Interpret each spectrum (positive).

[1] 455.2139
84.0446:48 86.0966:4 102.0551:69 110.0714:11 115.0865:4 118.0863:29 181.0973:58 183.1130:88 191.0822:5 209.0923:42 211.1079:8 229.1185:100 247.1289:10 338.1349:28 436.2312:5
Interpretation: Ion formula C20H31N4O8+; adduct and structure open. tR 2.0 min.
Peak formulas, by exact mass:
84.0446 C4H6NO+
86.0966 C5H12N+
102.0551 C4H8NO2+
110.0714 C5H8N3+
115.0865 C5H11N2O+
118.0863 C5H12NO2+
181.0973 C9H13N2O2+
183.1130 C9H15N2O2+
191.0822 C10H11N2O2+
209.0923 C10H13N2O3+
211.1079 C10H15N2O3+
229.1185 C10H17N2O4+
247.1289 C10H19N2O5+
338.1349 C15H20N3O6+

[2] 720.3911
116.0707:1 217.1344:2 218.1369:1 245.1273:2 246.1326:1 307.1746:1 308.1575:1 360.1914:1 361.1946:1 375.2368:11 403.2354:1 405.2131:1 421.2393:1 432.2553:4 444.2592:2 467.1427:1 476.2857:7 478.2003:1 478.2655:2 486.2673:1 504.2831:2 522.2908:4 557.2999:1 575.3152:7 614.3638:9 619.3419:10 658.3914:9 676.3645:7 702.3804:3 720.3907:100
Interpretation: Likely formula C32H55N7O10 ([M+Na]+, ion C32H55N7NaO10+). Class: Polypeptides. tR 2.0 min.
Peak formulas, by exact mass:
116.0707 C5H10NO2+
217.1344 C13H17N2O+
467.1427 C19H23N4O10+
557.2999 C29H41N4O7+
575.3152 C26H44N6NaO7+
619.3419 C28H48N6NaO8+
658.3914 C31H53N7NaO7+ loss of CH2O3
702.3804 C32H53N7NaO9+ loss of H2O
720.3907 precursor

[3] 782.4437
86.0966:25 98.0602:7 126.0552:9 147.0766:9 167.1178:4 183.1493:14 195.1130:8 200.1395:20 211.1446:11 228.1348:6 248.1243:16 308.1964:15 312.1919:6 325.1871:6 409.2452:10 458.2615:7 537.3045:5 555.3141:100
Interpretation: Likely formula C35H59N9O11 ([M+H]+, ion C35H60N9O11+). Class: Polypeptides. tR 2.2 min.
Peak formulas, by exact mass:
86.0966 C5H12N+
98.0602 C5H8NO+
126.0552 C6H8NO2+
147.0766 C5H11N2O3+
167.1178 C9H15N2O+
183.1493 C10H19N2O+
195.1130 C10H15N2O2+
200.1395 C9H18N3O2+
211.1446 C11H19N2O2+
228.1348 C10H18N3O3+
308.1964 C16H26N3O3+
Ranked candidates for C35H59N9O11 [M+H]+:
0.43 CCC(C)C(NC(=O)C(N)CC(N)=O)C(=O)N1CCCC1C(=O)N1CCCC1C(=O)NC(CC(C)C)C(=O)NC(C(=O)NC(CCC(N)=O)C(=O)O)C(C)O
0.57 none of these

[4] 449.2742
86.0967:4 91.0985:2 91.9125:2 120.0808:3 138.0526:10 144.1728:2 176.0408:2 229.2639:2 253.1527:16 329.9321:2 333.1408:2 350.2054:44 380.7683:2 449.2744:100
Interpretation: Likely formula C21H38N4O5 ([M+Na]+, ion C21H38N4NaO5+). tR 2.3 min.
Peak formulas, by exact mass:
86.0967 C5H12N+
120.0808 C8H10N+
138.0526 C5H9NNaO2+
229.2639 C14H33N2+
253.1527 C11H22N2NaO3+
333.1408 C15H22N2NaO5+
350.2054 C16H29N3NaO4+ loss of C5H9NO
449.2744 precursor
Ranked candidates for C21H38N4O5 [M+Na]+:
0.06 CCC(C)C(NC(=O)C(N)C(C)C)C(=O)N1CCCC1C(=O)NC(C(=O)O)C(C)C (in silico)
0.04 CCC(C)C(N)C(=O)NC(C(=O)N1CCCC1C(=O)NC(C(=O)O)C(C)C)C(C)C (in silico)
0.04 CC(C)CC(NC(=O)C(N)C(C)C)C(=O)N1CCCC1C(=O)NC(C(=O)O)C(C)C
0.86 none of these

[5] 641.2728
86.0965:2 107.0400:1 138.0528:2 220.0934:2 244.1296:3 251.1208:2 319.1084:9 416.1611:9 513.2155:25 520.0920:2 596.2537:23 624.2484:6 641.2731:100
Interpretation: Likely formula C29H42N6O7S ([M+Na]+, ion C29H42N6NaO7S+). Class: Polypeptides. Another ion of the same compound would help confirm this. tR 2.3 min.
Peak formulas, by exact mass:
86.0965 C5H12N+
138.0528 C5H9NNaO2+
244.1296 C10H18N3O4+
251.1208 C13H19N2OS+
596.2537 C28H39N5NaO6S+ loss of CH3NO
624.2484 C29H39N5NaO7S+ loss of NH3
641.2731 precursor

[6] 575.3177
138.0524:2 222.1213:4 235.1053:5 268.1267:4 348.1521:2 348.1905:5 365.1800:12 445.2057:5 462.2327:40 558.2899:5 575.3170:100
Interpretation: Likely formula C26H44N6O7 ([M+Na]+, ion C26H44N6NaO7+). Class: Polypeptides. tR 2.5 min.
Peak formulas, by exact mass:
138.0524 C5H9NNaO2+
222.1213 C9H17N3NaO2+
235.1053 C10H16N2NaO3+
445.2057 C20H30N4NaO6+
558.2899 C26H41N5NaO7+ loss of NH3
575.3170 precursor
Ranked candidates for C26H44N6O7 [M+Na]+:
0.43 CCC(C)C(NC(=O)C(N)CC(N)=O)C(=O)N1CCCC1C(=O)N1CCCC1C(=O)NC(CC(C)C)C(=O)O
0.03 CCC(C)C(NC(=O)C1CCCN1C(=O)C1CCCN1C(=O)C(NC(=O)C(N)CC(N)=O)C(C)CC)C(=O)O (in silico)
0.54 none of these

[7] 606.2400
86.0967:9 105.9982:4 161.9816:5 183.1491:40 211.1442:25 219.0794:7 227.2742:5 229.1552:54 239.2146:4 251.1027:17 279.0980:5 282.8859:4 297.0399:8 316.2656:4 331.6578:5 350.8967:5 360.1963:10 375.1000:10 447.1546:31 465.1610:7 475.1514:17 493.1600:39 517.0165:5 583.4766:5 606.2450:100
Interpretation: Unknown. tR 2.5 min.

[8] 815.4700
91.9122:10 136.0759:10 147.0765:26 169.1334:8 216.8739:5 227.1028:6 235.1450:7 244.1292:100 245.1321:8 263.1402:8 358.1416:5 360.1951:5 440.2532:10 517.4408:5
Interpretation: Likely formula C40H62N8O10 ([M+H]+, ion C40H63N8O10+). tR 2.7 min.
Peak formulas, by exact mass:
136.0759 C8H10NO+
147.0765 C5H11N2O3+
169.1334 C9H17N2O+
227.1028 C10H15N2O4+
235.1450 C13H19N2O2+
244.1292 C10H18N3O4+
263.1402 C14H19N2O3+

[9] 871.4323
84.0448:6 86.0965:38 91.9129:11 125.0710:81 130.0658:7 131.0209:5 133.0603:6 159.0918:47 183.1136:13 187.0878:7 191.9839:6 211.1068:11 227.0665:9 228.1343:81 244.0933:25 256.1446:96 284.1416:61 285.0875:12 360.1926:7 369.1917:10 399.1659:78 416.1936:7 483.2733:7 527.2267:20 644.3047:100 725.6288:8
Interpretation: Likely formula C40H58N10O12 ([M+H]+, ion C40H59N10O12+). Class: Polypeptides. tR 2.7 min.
Peak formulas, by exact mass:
84.0448 C4H6NO+
86.0965 C5H12N+
125.0710 C6H9N2O+
130.0658 C9H8N+
133.0603 C4H9N2O3+
159.0918 C10H11N2+
183.1136 C9H15N2O2+
187.0878 C11H11N2O+
228.1343 C10H18N3O3+
256.1446 C15H18N3O+

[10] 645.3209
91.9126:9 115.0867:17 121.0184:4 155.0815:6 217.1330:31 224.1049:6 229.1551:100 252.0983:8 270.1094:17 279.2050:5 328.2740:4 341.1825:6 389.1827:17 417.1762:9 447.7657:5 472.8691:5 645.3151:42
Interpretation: Not annotated. tR 2.9 min.

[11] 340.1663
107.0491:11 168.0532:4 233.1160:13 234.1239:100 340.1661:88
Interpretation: Likely formula C19H21N3O3 ([M+H]+, ion C19H22N3O3+). tR 3.0 min.
Peak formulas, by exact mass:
107.0491 C7H7O+
233.1160 C12H15N3O2+•
234.1239 C12H16N3O2+
340.1661 precursor

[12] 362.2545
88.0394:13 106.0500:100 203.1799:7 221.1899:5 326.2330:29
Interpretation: Likely formula C18H35NO6 ([M+H]+, ion C18H36NO6+). tR 3.2 min.
Peak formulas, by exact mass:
88.0394 C3H6NO2+
106.0500 C3H8NO3+
203.1799 C15H23+
221.1899 C15H25O+
326.2330 C18H32NO4+ loss of 2 H2O

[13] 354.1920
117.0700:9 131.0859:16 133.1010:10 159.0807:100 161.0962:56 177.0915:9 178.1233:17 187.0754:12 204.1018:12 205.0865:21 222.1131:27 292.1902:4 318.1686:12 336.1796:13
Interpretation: Likely formula C18H27NO6 ([M+H]+, ion C18H28NO6+). tR 3.2 min.
Peak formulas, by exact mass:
117.0700 C9H9+
131.0859 C10H11+
133.1010 C10H13+
159.0807 C11H11O+
161.0962 C11H13O+
177.0915 C11H13O2+
178.1233 C11H16NO+
187.0754 C12H11O2+
204.1018 C12H14NO2+
205.0865 C12H13O3+
222.1131 C12H16NO3+
292.1902 C17H26NO3+ loss of CH2O3
318.1686 C18H24NO4+ loss of 2 H2O
336.1796 C18H26NO5+ loss of H2O

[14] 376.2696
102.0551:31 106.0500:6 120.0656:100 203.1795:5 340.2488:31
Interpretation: Likely formula C19H37NO6 ([M+H]+, ion C19H38NO6+). tR 3.3 min.
Peak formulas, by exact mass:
102.0551 C4H8NO2+
106.0500 C3H8NO3+
120.0656 C4H10NO3+
203.1795 C15H23+
340.2488 C19H34NO4+ loss of 2 H2O

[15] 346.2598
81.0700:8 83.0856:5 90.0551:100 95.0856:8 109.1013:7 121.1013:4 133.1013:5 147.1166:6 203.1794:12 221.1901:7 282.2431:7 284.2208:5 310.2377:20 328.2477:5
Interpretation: Likely formula C18H35NO5 ([M+H]+, ion C18H36NO5+). tR 3.5 min.
Peak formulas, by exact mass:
81.0700 C6H9+
83.0856 C6H11+
90.0551 C3H8NO2+
95.0856 C7H11+
109.1013 C8H13+
121.1013 C9H13+
133.1013 C10H13+
147.1166 C11H15+
203.1794 C15H23+
221.1901 C15H25O+
282.2431 C17H32NO2+ loss of CH2O2 + H2O
284.2208 C16H30NO3+ loss of C2H6O2
310.2377 C18H32NO3+ loss of 2 H2O
328.2477 C18H34NO4+ loss of H2O

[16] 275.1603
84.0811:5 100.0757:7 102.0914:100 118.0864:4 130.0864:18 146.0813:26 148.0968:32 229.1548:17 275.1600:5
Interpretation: Likely formula C12H22N2O5 ([M+H]+, ion C12H23N2O5+). Class: Carboxylic acids and derivatives. tR 3.6 min.
Peak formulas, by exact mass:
84.0811 C5H10N+
100.0757 C5H10NO+
102.0914 C5H12NO+
118.0864 C5H12NO2+
130.0864 C6H12NO2+
146.0813 C6H12NO3+
148.0968 C6H14NO3+
229.1548 C11H21N2O3+ loss of CH2O2
275.1600 precursor

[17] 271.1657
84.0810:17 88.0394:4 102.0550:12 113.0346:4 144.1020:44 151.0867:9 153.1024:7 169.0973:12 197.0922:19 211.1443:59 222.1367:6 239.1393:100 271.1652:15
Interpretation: Likely formula C13H22N2O4 ([M+H]+, ion C13H23N2O4+). Class: Carboxylic acids and derivatives. tR 3.7 min.
Peak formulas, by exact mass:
84.0810 C5H10N+
88.0394 C3H6NO2+
102.0550 C4H8NO2+
113.0346 C4H5N2O2+
144.1020 C7H14NO2+
151.0867 C8H11N2O+
153.1024 C8H13N2O+
169.0973 C8H13N2O2+
197.0922 C9H13N2O3+ loss of C4H10O
211.1443 C11H19N2O2+ loss of C2H4O2
239.1393 C12H19N2O3+ loss of CH4O
271.1652 precursor

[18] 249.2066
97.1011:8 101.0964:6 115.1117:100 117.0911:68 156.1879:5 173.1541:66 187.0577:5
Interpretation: Likely formula C13H28O4 ([M+H]+, ion C13H29O4+). Class: Organooxygen compounds. tR 3.9 min.
Peak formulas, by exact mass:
97.1011 C7H13+
101.0964 C6H13O+
115.1117 C7H15O+
117.0911 C6H13O2+
173.1541 C10H21O2+ loss of C3H8O2
Ranked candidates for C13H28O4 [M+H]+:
0.30 Tri(propylene glycol) butyl ether, CCCCOCC(C)OCC(C)OCC(C)O
0.08 2-[2-(2-butoxypropoxy)propoxy]propan-1-ol, CCCCOC(C)COC(C)COC(C)CO
0.04 1-[1-(2-butoxypropoxy)propan-2-yloxy]propan-2-ol, CCCCOC(C)COCC(C)OCC(C)O
0.58 none of these

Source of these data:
Organisms in the study include: Pseudomonas, Bacillus
Mass spectrometer: Q Exactive
Medium: LB agar
Time: 48 h
Dataset: Pseud Bac timecourse 2
MassIVE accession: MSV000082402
